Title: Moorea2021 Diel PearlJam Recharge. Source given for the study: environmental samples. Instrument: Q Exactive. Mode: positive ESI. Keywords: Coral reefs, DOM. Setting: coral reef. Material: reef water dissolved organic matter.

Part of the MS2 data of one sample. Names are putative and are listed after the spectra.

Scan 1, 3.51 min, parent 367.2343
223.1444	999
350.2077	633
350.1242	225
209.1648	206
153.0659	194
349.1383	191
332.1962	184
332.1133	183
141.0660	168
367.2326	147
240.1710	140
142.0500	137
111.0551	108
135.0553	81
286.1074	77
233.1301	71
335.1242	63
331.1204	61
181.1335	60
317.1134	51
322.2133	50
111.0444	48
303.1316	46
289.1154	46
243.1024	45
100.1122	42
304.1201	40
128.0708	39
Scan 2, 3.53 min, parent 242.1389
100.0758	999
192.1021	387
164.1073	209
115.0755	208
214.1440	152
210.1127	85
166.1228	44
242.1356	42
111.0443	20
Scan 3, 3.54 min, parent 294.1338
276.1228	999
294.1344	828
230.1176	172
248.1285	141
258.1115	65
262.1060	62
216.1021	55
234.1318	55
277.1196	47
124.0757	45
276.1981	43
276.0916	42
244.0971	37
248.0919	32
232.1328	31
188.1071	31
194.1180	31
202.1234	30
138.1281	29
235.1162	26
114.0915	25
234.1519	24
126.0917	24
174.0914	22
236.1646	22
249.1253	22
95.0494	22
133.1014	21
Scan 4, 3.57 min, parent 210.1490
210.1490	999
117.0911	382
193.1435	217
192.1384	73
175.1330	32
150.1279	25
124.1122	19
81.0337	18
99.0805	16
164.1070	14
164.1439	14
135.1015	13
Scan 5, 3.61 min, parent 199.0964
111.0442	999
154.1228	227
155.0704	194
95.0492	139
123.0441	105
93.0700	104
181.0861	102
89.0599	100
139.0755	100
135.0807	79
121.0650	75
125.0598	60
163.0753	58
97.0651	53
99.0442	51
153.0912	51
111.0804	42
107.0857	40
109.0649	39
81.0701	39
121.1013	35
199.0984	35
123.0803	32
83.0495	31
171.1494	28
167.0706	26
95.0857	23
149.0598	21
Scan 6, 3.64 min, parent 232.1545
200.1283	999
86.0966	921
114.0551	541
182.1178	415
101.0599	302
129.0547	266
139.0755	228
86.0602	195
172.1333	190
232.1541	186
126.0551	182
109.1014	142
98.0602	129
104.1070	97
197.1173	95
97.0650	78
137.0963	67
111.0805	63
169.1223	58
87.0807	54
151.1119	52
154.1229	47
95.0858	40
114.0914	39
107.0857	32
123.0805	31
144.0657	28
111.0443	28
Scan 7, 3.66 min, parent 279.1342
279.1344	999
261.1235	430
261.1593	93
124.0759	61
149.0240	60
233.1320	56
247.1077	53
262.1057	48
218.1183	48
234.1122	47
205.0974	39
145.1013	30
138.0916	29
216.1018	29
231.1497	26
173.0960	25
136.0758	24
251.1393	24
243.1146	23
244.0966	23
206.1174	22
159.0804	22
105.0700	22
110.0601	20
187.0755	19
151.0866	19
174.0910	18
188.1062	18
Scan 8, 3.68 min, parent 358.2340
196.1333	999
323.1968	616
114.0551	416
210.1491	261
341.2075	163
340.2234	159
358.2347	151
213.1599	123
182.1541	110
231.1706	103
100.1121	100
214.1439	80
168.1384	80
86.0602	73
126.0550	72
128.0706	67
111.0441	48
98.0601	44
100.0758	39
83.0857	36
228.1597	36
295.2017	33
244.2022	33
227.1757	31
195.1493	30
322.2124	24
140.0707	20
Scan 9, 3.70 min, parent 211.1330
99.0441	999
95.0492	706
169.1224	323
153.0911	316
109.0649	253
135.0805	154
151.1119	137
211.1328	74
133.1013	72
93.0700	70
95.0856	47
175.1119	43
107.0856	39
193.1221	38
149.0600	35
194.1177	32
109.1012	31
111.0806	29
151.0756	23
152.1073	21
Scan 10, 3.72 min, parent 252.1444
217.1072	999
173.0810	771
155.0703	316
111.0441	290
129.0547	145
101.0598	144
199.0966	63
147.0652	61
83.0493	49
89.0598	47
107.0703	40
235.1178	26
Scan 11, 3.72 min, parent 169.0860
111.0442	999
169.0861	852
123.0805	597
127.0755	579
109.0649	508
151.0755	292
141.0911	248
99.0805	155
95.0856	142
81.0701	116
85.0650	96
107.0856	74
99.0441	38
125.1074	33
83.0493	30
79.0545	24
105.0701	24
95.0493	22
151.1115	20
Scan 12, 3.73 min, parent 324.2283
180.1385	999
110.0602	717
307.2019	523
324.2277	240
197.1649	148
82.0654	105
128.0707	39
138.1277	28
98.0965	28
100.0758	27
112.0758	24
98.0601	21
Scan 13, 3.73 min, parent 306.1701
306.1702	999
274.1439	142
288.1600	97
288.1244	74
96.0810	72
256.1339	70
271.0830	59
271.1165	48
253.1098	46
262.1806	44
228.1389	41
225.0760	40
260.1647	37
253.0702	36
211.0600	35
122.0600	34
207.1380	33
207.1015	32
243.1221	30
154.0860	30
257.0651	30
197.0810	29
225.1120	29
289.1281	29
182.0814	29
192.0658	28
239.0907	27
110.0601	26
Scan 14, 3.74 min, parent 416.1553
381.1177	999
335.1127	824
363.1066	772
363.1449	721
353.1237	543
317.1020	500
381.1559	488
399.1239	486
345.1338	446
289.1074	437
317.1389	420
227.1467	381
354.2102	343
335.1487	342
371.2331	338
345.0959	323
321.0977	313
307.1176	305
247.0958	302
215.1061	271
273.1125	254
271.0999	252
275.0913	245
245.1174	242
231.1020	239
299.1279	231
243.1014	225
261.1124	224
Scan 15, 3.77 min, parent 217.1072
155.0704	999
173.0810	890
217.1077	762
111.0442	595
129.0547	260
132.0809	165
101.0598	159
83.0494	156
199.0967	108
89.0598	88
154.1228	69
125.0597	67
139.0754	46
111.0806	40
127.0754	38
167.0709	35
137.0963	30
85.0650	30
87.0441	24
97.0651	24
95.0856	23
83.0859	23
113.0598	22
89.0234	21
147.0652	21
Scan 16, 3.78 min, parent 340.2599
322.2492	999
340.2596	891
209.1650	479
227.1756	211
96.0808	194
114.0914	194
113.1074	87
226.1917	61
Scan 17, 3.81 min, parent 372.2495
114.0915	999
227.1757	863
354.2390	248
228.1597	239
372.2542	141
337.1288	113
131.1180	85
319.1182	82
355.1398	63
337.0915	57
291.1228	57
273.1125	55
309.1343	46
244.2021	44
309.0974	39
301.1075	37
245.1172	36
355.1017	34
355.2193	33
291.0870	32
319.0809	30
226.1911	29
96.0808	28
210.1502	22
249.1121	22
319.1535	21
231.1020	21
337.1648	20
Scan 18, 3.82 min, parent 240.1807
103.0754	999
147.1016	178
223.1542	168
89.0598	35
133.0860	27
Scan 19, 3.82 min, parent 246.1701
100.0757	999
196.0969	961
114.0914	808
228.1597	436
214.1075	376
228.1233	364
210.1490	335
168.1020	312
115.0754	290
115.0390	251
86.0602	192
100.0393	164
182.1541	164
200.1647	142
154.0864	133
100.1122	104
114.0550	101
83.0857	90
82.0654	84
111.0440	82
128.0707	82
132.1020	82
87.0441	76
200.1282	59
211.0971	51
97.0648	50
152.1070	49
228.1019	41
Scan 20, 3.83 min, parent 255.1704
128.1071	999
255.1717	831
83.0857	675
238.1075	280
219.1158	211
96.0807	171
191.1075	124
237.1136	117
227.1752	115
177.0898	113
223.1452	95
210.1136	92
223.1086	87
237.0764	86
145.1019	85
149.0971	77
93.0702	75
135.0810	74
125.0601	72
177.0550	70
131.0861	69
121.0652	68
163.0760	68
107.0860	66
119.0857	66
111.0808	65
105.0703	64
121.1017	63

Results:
1 (367.2343): Ion formula C18H31N4O4+; adduct and structure open.
Peak formulas, by exact mass: m/z 367.2326 C18H31N4O4+ precursor; m/z 350.2077 C18H28N3O4+; m/z 332.1962 C18H26N3O3+; m/z 322.2133 C17H28N3O3+; m/z 240.1710 C12H22N3O2+; m/z 223.1444 C12H19N2O2+; m/z 209.1648 C12H21N2O+; m/z 181.1335 C10H17N2O+; m/z 153.0659 C7H9N2O2+; m/z 142.0500 C6H8NO3+; m/z 141.0660 C6H9N2O2+; m/z 135.0553 C7H7N2O+; m/z 111.0551 C5H7N2O+; m/z 111.0444 C6H7O2+; m/z 100.1122 C6H14N+
2 (242.1389): Ion formula C12H20NO4+; adduct and structure open.
Peak formulas, by exact mass: m/z 214.1440 C11H20NO3+; m/z 210.1127 C11H16NO3+; m/z 192.1021 C11H14NO2+; m/z 166.1228 C10H16NO+; m/z 164.1073 C10H14NO+; m/z 115.0755 C6H11O2+; m/z 100.0758 C5H10NO+
3 (294.1338): Likely formula C15H19NO5 ([M+H]+, ion C15H20NO5+).
Peak formulas, by exact mass: m/z 294.1344 C15H20NO5+ precursor; m/z 276.1228 C15H18NO4+; m/z 248.1285 C14H18NO3+; m/z 230.1176 C14H16NO2+; m/z 216.1021 C13H14NO2+; m/z 124.0757 C7H10NO+
4 (210.1490): Ion formula C12H20NO2+; adduct and structure open.
Peak formulas, by exact mass: m/z 210.1490 C12H20NO2+ precursor; m/z 192.1384 C12H18NO+; m/z 150.1279 C10H16N+; m/z 124.1122 C8H14N+; m/z 117.0911 C6H13O2+; m/z 99.0805 C6H11O+; m/z 81.0337 C5H5O+
5 (199.0964): Ion formula C10H15O4+; adduct and structure open.
Peak formulas, by exact mass: m/z 199.0984 C10H15O4+ precursor; m/z 181.0861 C10H13O3+; m/z 163.0753 C10H11O2+; m/z 155.0704 C8H11O3+; m/z 153.0912 C9H13O2+; m/z 139.0755 C8H11O2+; m/z 135.0807 C9H11O+; m/z 125.0598 C7H9O2+; m/z 123.0441 C7H7O2+; m/z 121.0650 C8H9O+; m/z 111.0804 C7H11O+; m/z 111.0442 C6H7O2+; m/z 99.0442 C5H7O2+; m/z 97.0651 C6H9O+; m/z 95.0492 C6H7O+; m/z 93.0700 C7H9+; m/z 89.0599 C4H9O2+
6 (232.1545): Ion formula C11H22NO4+; adduct and structure open.
Peak formulas, by exact mass: m/z 232.1541 C11H22NO4+ precursor; m/z 200.1283 C10H18NO3+; m/z 197.1173 C11H17O3+; m/z 182.1178 C10H16NO2+; m/z 172.1333 C9H18NO2+; m/z 169.1223 C10H17O2+; m/z 154.1229 C9H16NO+; m/z 151.1119 C10H15O+; m/z 139.0755 C8H11O2+; m/z 137.0963 C9H13O+; m/z 129.0547 C6H9O3+; m/z 126.0551 C6H8NO2+; m/z 114.0551 C5H8NO2+; m/z 111.0805 C7H11O+; m/z 109.1014 C8H13+; m/z 104.1070 C5H14NO+; m/z 101.0599 C5H9O2+; m/z 98.0602 C5H8NO+; m/z 97.0650 C6H9O+; m/z 95.0858 C7H11+; m/z 87.0807 C5H11O+; m/z 86.0966 C5H12N+; m/z 86.0602 C4H8NO+
7 (279.1342): Ion formula C14H19N2O4+; adduct and structure open.
Peak formulas, by exact mass: m/z 279.1344 C14H19N2O4+ precursor; m/z 261.1235 C14H17N2O3+; m/z 251.1393 C13H19N2O3+; m/z 247.1077 C13H15N2O3+; m/z 244.0966 C14H14NO3+; m/z 234.1122 C13H16NO3+; m/z 218.1183 C13H16NO2+; m/z 216.1018 C13H14NO2+; m/z 206.1174 C12H16NO2+; m/z 205.0974 C11H13N2O2+; m/z 187.0755 C12H11O2+; m/z 174.0910 C11H12NO+; m/z 173.0960 C12H13O+; m/z 159.0804 C11H11O+; m/z 151.0866 C8H11N2O+; m/z 149.0240 C8H5O3+; m/z 145.1013 C11H13+; m/z 138.0916 C8H12NO+; m/z 136.0758 C8H10NO+; m/z 124.0759 C7H10NO+; m/z 110.0601 C6H8NO+; m/z 105.0700 C8H9+
8 (358.2340): Likely formula C17H31N3O5 ([M+H]+, ion C17H32N3O5+).
Peak formulas, by exact mass: m/z 358.2347 C17H32N3O5+ precursor; m/z 341.2075 C17H29N2O5+; m/z 340.2234 C17H30N3O4+; m/z 323.1968 C17H27N2O4+; m/z 231.1706 C11H23N2O3+; m/z 214.1439 C11H20NO3+; m/z 213.1599 C11H21N2O2+; m/z 210.1491 C12H20NO2+; m/z 196.1333 C11H18NO2+; m/z 182.1541 C11H20NO+; m/z 168.1384 C10H18NO+; m/z 128.0706 C6H10NO2+; m/z 126.0550 C6H8NO2+; m/z 114.0551 C5H8NO2+; m/z 111.0441 C6H7O2+; m/z 100.1121 C6H14N+; m/z 98.0601 C5H8NO+; m/z 86.0602 C4H8NO+
9 (211.1330): Ion formula C12H19O3+; adduct and structure open.
Peak formulas, by exact mass: m/z 211.1328 C12H19O3+ precursor; m/z 175.1119 C12H15O+; m/z 169.1224 C10H17O2+; m/z 153.0911 C9H13O2+; m/z 151.1119 C10H15O+; m/z 135.0805 C9H11O+; m/z 133.1013 C10H13+; m/z 109.0649 C7H9O+; m/z 99.0441 C5H7O2+; m/z 95.0856 C7H11+; m/z 95.0492 C6H7O+; m/z 93.0700 C7H9+
10 (252.1444): Ion formula C10H22NO6+; adduct and structure open.
Peak formulas, by exact mass: m/z 217.1072 C10H17O5+; m/z 199.0966 C10H15O4+; m/z 173.0810 C8H13O4+; m/z 155.0703 C8H11O3+; m/z 147.0652 C6H11O4+; m/z 129.0547 C6H9O3+; m/z 111.0441 C6H7O2+; m/z 101.0598 C5H9O2+; m/z 89.0598 C4H9O2+; m/z 83.0493 C5H7O+
11 (169.0860): Ion formula C9H13O3+; adduct and structure open.
Possible structures for C9H12O3 [M+H]+ (probability): 3-methyl-2-(3-oxobutyl)-2H-furan-5-one, CC(=O)CCC1OC(=O)C=C1C: 18%; Epoxyoxophorone, CC1(C)CC(=O)C2OC2(C)C1=O: 4%; 2-(3-oxobutyl)cyclopentane-1,3-dione, CC(=O)CCC1C(=O)CCC1=O: 3%; CC(=O)CCC1=C(C)COC1=O (in silico): 3%; something else: 72%
Peak formulas, by exact mass: m/z 169.0861 C9H13O3+ precursor; m/z 151.0755 C9H11O2+; m/z 141.0911 C8H13O2+; m/z 127.0755 C7H11O2+; m/z 123.0805 C8H11O+; m/z 111.0442 C6H7O2+; m/z 109.0649 C7H9O+; m/z 107.0856 C8H11+; m/z 99.0805 C6H11O+; m/z 95.0856 C7H11+; m/z 85.0650 C5H9O+; m/z 81.0701 C6H9+
12 (324.2283): Ion formula C17H30N3O3+; adduct and structure open.
Peak formulas, by exact mass: m/z 324.2277 C17H30N3O3+ precursor; m/z 307.2019 C17H27N2O3+; m/z 197.1649 C11H21N2O+; m/z 180.1385 C11H18NO+; m/z 110.0602 C6H8NO+; m/z 82.0654 C5H8N+
13 (306.1701): Ion formula C17H24NO4+; adduct and structure open.
Possible structures for C17H23NO4 [M+H]+ (probability): COC1CC=C2CCN3CCCC4(O)COC(=O)C=C4C23C1: 13%; COC1CC=C2CCN3CCCC4(CO)OC(=O)C=C4C23C1: 4%; something else: 83%
Peak formulas, by exact mass: m/z 306.1702 C17H24NO4+ precursor; m/z 288.1600 C17H22NO3+; m/z 274.1439 C16H20NO3+; m/z 262.1806 C16H24NO2+; m/z 260.1647 C16H22NO2+; m/z 256.1339 C16H18NO2+; m/z 228.1389 C15H18NO+; m/z 225.1120 C12H17O4+; m/z 207.1380 C13H19O2+; m/z 207.1015 C12H15O3+; m/z 197.0810 C10H13O4+; m/z 192.0658 C10H10NO3+; m/z 182.0814 C9H12NO3+; m/z 154.0860 C8H12NO2+; m/z 122.0600 C7H8NO+; m/z 110.0601 C6H8NO+; m/z 96.0810 C6H10N+
14 (416.1553): Ion formula C18H26NO10+; adduct and structure open.
Peak formulas, by exact mass: m/z 381.1177 C18H21O9+; m/z 363.1066 C18H19O8+; m/z 353.1237 C17H21O8+; m/z 335.1127 C17H19O7+; m/z 321.0977 C16H17O7+; m/z 317.1020 C17H17O6+; m/z 307.1176 C16H19O6+; m/z 289.1074 C16H17O5+; m/z 275.0913 C15H15O5+; m/z 273.1125 C16H17O4+; m/z 261.1124 C15H17O4+; m/z 247.0958 C14H15O4+; m/z 245.1174 C15H17O3+; m/z 243.1014 C15H15O3+; m/z 231.1020 C14H15O3+; m/z 215.1061 C14H15O2+
15 (217.1072): Ion formula C10H17O5+; adduct and structure open.
Peak formulas, by exact mass: m/z 217.1077 C10H17O5+ precursor; m/z 199.0967 C10H15O4+; m/z 173.0810 C8H13O4+; m/z 155.0704 C8H11O3+; m/z 139.0754 C8H11O2+; m/z 129.0547 C6H9O3+; m/z 125.0597 C7H9O2+; m/z 111.0442 C6H7O2+; m/z 101.0598 C5H9O2+; m/z 89.0598 C4H9O2+; m/z 83.0494 C5H7O+
16 (340.2599): Ion formula C18H34N3O3+; adduct and structure open.
Peak formulas, by exact mass: m/z 340.2596 C18H34N3O3+ precursor; m/z 322.2492 C18H32N3O2+; m/z 227.1756 C12H23N2O2+; m/z 226.1917 C12H24N3O+; m/z 209.1650 C12H21N2O+; m/z 114.0914 C6H12NO+; m/z 113.1074 C6H13N2+; m/z 96.0808 C6H10N+
17 (372.2495): Likely formula C18H33N3O5 ([M+H]+, ion C18H34N3O5+).
Peak formulas, by exact mass: m/z 354.2390 C18H32N3O4+; m/z 244.2021 C12H26N3O2+; m/z 228.1597 C12H22NO3+; m/z 227.1757 C12H23N2O2+; m/z 131.1180 C6H15N2O+; m/z 114.0915 C6H12NO+
18 (240.1807): Tetraglyme, COCCOCCOCCOCCOC; C10H22O5, [M+NH4]+. No standard was run.
Possible structures for C10H22O5 [M+NH4]+ (probability): Tetraglyme, COCCOCCOCCOCCOC: 97%; something else: 3%
Peak formulas, by exact mass: m/z 223.1542 C10H23O5+; m/z 147.1016 C7H15O3+ (*CCOCCOCCOC); m/z 103.0754 C5H11O2+ (*CCOCCOC)
19 (246.1701): Ion formula C12H24NO4+; adduct and structure open.
Peak formulas, by exact mass: m/z 228.1597 C12H22NO3+; m/z 210.1490 C12H20NO2+; m/z 200.1647 C11H22NO2+; m/z 200.1282 C10H18NO3+; m/z 182.1541 C11H20NO+; m/z 168.1020 C9H14NO2+; m/z 152.1070 C9H14NO+; m/z 132.1020 C6H14NO2+; m/z 128.0707 C6H10NO2+; m/z 115.0754 C6H11O2+; m/z 115.0390 C5H7O3+; m/z 114.0914 C6H12NO+; m/z 114.0550 C5H8NO2+; m/z 111.0440 C6H7O2+; m/z 100.1122 C6H14N+; m/z 100.0757 C5H10NO+; m/z 100.0393 C4H6NO2+; m/z 97.0648 C6H9O+; m/z 87.0441 C4H7O2+; m/z 86.0602 C4H8NO+; m/z 83.0857 C6H11+; m/z 82.0654 C5H8N+
20 (255.1704): Ion formula C13H23N2O3+; adduct and structure open. This ion alone may not settle the call.
Peak formulas, by exact mass: m/z 255.1717 C13H23N2O3+ precursor; m/z 227.1752 C12H23N2O2+; m/z 223.1452 C12H19N2O2+; m/z 210.1136 C11H16NO3+; m/z 191.1075 C12H15O2+; m/z 163.0760 C10H11O2+; m/z 149.0971 C10H13O+; m/z 145.1019 C11H13+; m/z 135.0810 C9H11O+; m/z 131.0861 C10H11+; m/z 128.1071 C7H14NO+; m/z 125.0601 C7H9O2+; m/z 121.1017 C9H13+; m/z 121.0652 C8H9O+; m/z 119.0857 C9H11+; m/z 111.0808 C7H11O+; m/z 107.0860 C8H11+; m/z 105.0703 C8H9+; m/z 96.0807 C6H10N+; m/z 93.0702 C7H9+; m/z 83.0857 C6H11+
